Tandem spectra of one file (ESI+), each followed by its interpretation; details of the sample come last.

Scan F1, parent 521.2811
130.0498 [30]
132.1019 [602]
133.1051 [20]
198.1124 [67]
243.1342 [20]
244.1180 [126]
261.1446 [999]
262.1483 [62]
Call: The ion is C22H41N4O10+. RT = 59 s.
Fragment ions: m/z 261.1446 C11H21N2O5+; m/z 244.1180 C11H18NO5+; m/z 198.1124 C10H16NO3+; m/z 132.1019 C6H14NO2+

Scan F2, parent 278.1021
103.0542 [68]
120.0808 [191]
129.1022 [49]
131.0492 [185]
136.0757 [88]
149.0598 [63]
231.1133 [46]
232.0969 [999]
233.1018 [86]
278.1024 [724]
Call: Ion C14H16NO5+, likely [M+H]+ of C14H15NO5; structure open. RT = 92 s.
Fragment ions: m/z 278.1024 C14H16NO5+ (precursor); m/z 232.0969 C13H14NO3+ (loss of CH2O2); m/z 149.0598 C9H9O2+; m/z 136.0757 C8H10NO+; m/z 131.0492 C9H7O+; m/z 120.0808 C8H10N+; m/z 103.0542 C8H7+
Chance of each structure: O=C(O)C1CCC(=O)N1C(Cc1ccccc1)C(=O)O as [M+H]+ (in silico): 0.13; 2-[[(1R)-1-carboxy-2-phenylethyl]amino]pentanedioic acid, O=C(O)CCC(NC(Cc1ccccc1)C(=O)O)C(=O)O as [M+H-H2O]+: 0.12; O=C(O)C1CC(=O)N(C(Cc2ccccc2)C(=O)O)C1 as [M+H]+: 0.07; CC(=CC(=O)O)C(=O)NC(Cc1ccccc1)C(=O)O as [M+H]+: 0.04; none of these: 0.64

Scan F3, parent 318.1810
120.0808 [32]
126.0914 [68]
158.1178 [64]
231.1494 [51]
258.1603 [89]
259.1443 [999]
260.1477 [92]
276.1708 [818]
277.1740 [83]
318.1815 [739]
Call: Ion C17H24N3O3+, likely [M+H]+ of C17H23N3O3; structure open. RT = 142 s.
Fragment ions: m/z 318.1815 C17H24N3O3+ (precursor); m/z 276.1708 C15H22N3O2+ (loss of C2H2O); m/z 259.1443 C15H19N2O2+ (loss of C2H5NO); m/z 258.1603 C15H20N3O+ (loss of C2H4O2); m/z 231.1494 C14H19N2O+ (loss of C3H5NO2); m/z 158.1178 C8H16NO2+; m/z 126.0914 C7H12NO+
Chance of each structure for C17H23N3O3 [M+H]+: CC(=O)NCCCCC1NC(=O)C(Cc2ccccc2)NC1=O (in silico): 0.17; none of these: 0.83

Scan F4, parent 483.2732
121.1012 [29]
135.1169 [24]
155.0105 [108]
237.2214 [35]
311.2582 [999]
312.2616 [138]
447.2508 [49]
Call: Ion C22H44O9P+, likely [M+H]+ of C22H43O9P; structure open. RT = 434 s.
Fragment ions: m/z 447.2508 C22H40O7P+ (loss of 2 H2O); m/z 311.2582 C19H35O3+; m/z 155.0105 C3H8O5P+

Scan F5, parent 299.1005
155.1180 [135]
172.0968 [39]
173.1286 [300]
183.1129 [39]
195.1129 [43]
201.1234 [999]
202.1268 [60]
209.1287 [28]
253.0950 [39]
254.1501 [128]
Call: Ion C11H20KN2O5+, likely [M+K]+ of C11H20N2O5; structure open. Another ion of the same compound would help confirm this. RT = 39 s.
Fragment ions: m/z 201.1234 C9H17N2O3+ (loss of C2H3KO2); m/z 195.1129 C10H15N2O2+; m/z 173.1286 C8H17N2O2+; m/z 155.1180 C8H15N2O+

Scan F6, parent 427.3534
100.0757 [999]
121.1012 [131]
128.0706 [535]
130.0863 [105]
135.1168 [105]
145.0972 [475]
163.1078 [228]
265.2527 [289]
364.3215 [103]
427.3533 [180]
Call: Ion C24H47N2O4+, likely [M+H]+ of C24H46N2O4; structure open. RT = 446 s.
Fragment ions: m/z 427.3533 C24H47N2O4+ (precursor); m/z 364.3215 C23H42NO2+ (loss of CH5NO2); m/z 265.2527 C18H33O+; m/z 163.1078 C6H15N2O3+; m/z 145.0972 C6H13N2O2+; m/z 135.1168 C10H15+; m/z 130.0863 C6H12NO2+; m/z 128.0706 C6H10NO2+; m/z 121.1012 C9H13+; m/z 100.0757 C5H10NO+

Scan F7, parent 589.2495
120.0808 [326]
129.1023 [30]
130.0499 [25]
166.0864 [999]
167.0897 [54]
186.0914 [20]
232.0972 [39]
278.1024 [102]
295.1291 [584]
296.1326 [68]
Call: The ion is C28H37N4O10+. Class: Carboxylic acids and derivatives. RT = 93 s.
Fragment ions: m/z 295.1291 C14H19N2O5+; m/z 278.1024 C14H16NO5+; m/z 166.0864 C9H12NO2+; m/z 120.0808 C8H10N+

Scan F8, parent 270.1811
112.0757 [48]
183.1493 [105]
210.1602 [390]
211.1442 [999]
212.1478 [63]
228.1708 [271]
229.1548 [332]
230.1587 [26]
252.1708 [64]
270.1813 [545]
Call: The ion is C13H24N3O3+. RT = 113 s.
Fragment ions: m/z 270.1813 C13H24N3O3+ (precursor); m/z 252.1708 C13H22N3O2+ (loss of H2O); m/z 229.1548 C11H21N2O3+ (loss of C2H3N); m/z 228.1708 C11H22N3O2+ (loss of C2H2O); m/z 211.1442 C11H19N2O2+ (loss of C2H5NO); m/z 210.1602 C11H20N3O+ (loss of C2H4O2); m/z 183.1493 C10H19N2O+ (loss of C3H5NO2); m/z 112.0757 C6H10NO+

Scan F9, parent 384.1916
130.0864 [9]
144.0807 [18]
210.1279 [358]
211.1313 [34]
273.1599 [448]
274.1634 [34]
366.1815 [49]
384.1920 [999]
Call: The ion is C21H26N3O4+. RT = 263 s.
Fragment ions: m/z 384.1920 C21H26N3O4+ (precursor); m/z 366.1815 C21H24N3O3+ (loss of H2O); m/z 273.1599 C16H21N2O2+; m/z 210.1279 C15H16N+

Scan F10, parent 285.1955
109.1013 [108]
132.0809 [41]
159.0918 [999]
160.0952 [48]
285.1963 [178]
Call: The ion is C18H25N2O+. RT = 341 s.
Fragment ions: m/z 285.1963 C18H25N2O+ (precursor); m/z 159.0918 C10H11N2+; m/z 132.0809 C9H10N+; m/z 109.1013 C8H13+

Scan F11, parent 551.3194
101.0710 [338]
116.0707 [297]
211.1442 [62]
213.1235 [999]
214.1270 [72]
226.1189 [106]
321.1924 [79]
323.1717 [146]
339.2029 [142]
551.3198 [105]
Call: Ion C26H43N6O7+, likely [M+H]+ of C26H42N6O7; structure open. Class: Polypeptides. RT = 140 s.
Fragment ions: m/z 551.3198 C26H43N6O7+ (precursor); m/z 339.2029 C16H27N4O4+; m/z 323.1717 C15H23N4O4+; m/z 321.1924 C16H25N4O3+; m/z 226.1189 C10H16N3O3+; m/z 213.1235 C10H17N2O3+; m/z 211.1442 C11H19N2O2+; m/z 116.0707 C5H10NO2+; m/z 101.0710 C4H9N2O+

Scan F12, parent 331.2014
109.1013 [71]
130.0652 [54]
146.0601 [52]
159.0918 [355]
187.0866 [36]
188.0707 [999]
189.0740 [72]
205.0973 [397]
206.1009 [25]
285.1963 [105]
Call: Putatively Trp-C8:0 (C19H26N2O3, [M+H]+): O=C(CCCCCCC)NC(Cc1c[nH]c2ccccc12)C(=O)O Stereochemistry is not determined. RT = 364 s.
Fragment ions: m/z 285.1963 C18H25N2O+ (loss of CH2O2); m/z 205.0973 C11H13N2O2+ from *NC(Cc1c[nH]c2ccccc12)C(=O)O; m/z 188.0707 C11H10NO2+ from *C(Cc1c[nH]c2ccccc12)C(=O)O; m/z 187.0866 C11H11N2O+; m/z 159.0918 C10H11N2+ tryptophan immonium; m/z 146.0601 C9H8NO+; m/z 130.0652 C9H8N+ indolylmethyl (quinolinium); m/z 109.1013 C8H13+

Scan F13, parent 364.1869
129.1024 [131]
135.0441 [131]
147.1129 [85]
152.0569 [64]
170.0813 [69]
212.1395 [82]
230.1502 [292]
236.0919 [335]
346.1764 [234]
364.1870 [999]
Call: The ion is C18H26N3O5+. RT = 199 s.
Fragment ions: m/z 364.1870 C18H26N3O5+ (precursor); m/z 346.1764 C18H24N3O4+ (loss of H2O); m/z 236.0919 C12H14NO4+; m/z 230.1502 C10H20N3O3+; m/z 212.1395 C10H18N3O2+; m/z 170.0813 C8H12NO3+; m/z 147.1129 C6H15N2O2+; m/z 135.0441 C8H7O2+

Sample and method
Source: Mycobacterium sp. BK558
Mass spectrometer: Q Exactive
Medium: R2A
Strain: Mycobacterium sp. BK558
Method: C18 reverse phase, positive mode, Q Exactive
Material: culture supernatant
Extract: methanol-water (1:1)
Title: Populus trees 153 microbial isolates
Tags: Populus tree, Plant-microbiome
